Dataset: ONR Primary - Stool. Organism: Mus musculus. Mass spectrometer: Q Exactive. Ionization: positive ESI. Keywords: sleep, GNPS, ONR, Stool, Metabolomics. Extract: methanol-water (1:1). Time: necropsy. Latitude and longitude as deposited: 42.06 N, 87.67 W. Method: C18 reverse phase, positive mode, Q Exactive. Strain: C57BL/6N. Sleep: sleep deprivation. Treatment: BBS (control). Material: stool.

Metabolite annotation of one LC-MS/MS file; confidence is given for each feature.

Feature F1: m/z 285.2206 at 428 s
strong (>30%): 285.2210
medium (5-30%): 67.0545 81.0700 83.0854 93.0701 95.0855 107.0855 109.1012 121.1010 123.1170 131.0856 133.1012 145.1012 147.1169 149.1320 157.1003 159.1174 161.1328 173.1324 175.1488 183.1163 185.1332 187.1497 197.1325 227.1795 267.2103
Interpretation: Composition C20H29O+; not identified further.
Peaks: 67.0545 C5H7+ | 81.0700 C6H9+ | 83.0854 C6H11+ | 93.0701 C7H9+ | 95.0855 C7H11+ | 107.0855 C8H11+ | 109.1012 C8H13+ | 121.1010 C9H13+ | 123.1170 C9H15+ | 131.0856 C10H11+ | 133.1012 C10H13+ | 145.1012 C11H13+ | 147.1169 C11H15+ | 149.1320 C11H17+ | 157.1003 C12H13+ | 159.1174 C12H15+ | 161.1328 C12H17+ | 173.1324 C13H17+ | 175.1488 C13H19+ | 183.1163 C14H15+ | 185.1332 C14H17+ | 197.1325 C15H17+ | 227.1795 C17H23+ | 267.2103 C20H27+ | 285.2210 C20H29O+ precursor

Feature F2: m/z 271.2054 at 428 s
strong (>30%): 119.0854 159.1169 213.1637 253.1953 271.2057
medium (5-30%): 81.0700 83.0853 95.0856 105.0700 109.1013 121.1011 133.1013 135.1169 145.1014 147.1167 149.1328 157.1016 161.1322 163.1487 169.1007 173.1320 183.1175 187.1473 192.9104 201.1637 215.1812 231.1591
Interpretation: Composition C19H27O+; not identified further.
Peaks: 81.0700 C6H9+ | 83.0853 C6H11+ | 95.0856 C7H11+ | 105.0700 C8H9+ | 109.1013 C8H13+ | 119.0854 C9H11+ | 121.1011 C9H13+ | 133.1013 C10H13+ | 135.1169 C10H15+ | 145.1014 C11H13+ | 147.1167 C11H15+ | 149.1328 C11H17+ | 157.1016 C12H13+ | 159.1169 C12H15+ | 161.1322 C12H17+ | 163.1487 C12H19+ | 169.1007 C13H13+ | 173.1320 C13H17+ | 183.1175 C14H15+ | 187.1473 C14H19+ | 201.1637 C15H21+ | 213.1637 C16H21+ | 253.1953 C19H25+ | 271.2057 C19H27O+ precursor

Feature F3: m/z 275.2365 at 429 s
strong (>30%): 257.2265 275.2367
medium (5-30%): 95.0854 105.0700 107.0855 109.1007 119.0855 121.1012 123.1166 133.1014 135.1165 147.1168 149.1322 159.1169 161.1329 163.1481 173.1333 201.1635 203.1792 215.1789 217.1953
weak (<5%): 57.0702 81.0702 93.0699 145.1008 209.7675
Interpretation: Composition C19H31O+; not identified further.
Peaks: 57.0702 C4H9+ | 81.0702 C6H9+ | 93.0699 C7H9+ | 95.0854 C7H11+ | 105.0700 C8H9+ | 107.0855 C8H11+ | 109.1007 C8H13+ | 119.0855 C9H11+ | 121.1012 C9H13+ | 123.1166 C9H15+ | 133.1014 C10H13+ | 135.1165 C10H15+ | 145.1008 C11H13+ | 147.1168 C11H15+ | 149.1322 C11H17+ | 159.1169 C12H15+ | 161.1329 C12H17+ | 163.1481 C12H19+ | 173.1333 C13H17+ | 201.1635 C15H21+ | 203.1792 C15H23+ | 215.1789 C16H23+ | 217.1953 C16H25+ | 257.2265 C19H29+ | 275.2367 C19H31O+ precursor

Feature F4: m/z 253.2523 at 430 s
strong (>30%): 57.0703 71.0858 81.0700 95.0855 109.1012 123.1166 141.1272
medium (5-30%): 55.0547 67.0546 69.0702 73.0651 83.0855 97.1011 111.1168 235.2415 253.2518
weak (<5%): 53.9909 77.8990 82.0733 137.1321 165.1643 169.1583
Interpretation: Composition C17H33O+; not identified further. Class: Fatty Acyls.
Peaks: 55.0547 C4H7+ | 57.0703 C4H9+ | 67.0546 C5H7+ | 69.0702 C5H9+ | 71.0858 C5H11+ | 73.0651 C4H9O+ | 81.0700 C6H9+ | 83.0855 C6H11+ | 95.0855 C7H11+ | 97.1011 C7H13+ | 109.1012 C8H13+ | 111.1168 C8H15+ | 123.1166 C9H15+ | 137.1321 C10H17+ | 141.1272 C9H17O+ | 235.2415 C17H31+ | 253.2518 C17H33O+ precursor

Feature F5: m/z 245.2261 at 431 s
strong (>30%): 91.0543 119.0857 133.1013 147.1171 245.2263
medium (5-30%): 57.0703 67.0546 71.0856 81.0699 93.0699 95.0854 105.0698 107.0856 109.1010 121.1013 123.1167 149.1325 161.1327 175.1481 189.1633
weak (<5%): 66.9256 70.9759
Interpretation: Composition C18H29+; not identified further.
Peaks: 57.0703 C4H9+ | 67.0546 C5H7+ | 71.0856 C5H11+ | 81.0699 C6H9+ | 91.0543 C7H7+ | 93.0699 C7H9+ | 95.0854 C7H11+ | 105.0698 C8H9+ | 107.0856 C8H11+ | 109.1010 C8H13+ | 119.0857 C9H11+ | 121.1013 C9H13+ | 123.1167 C9H15+ | 133.1013 C10H13+ | 147.1171 C11H15+ | 149.1325 C11H17+ | 161.1327 C12H17+ | 175.1481 C13H19+ | 189.1633 C14H21+ | 245.2263 C18H29+ precursor
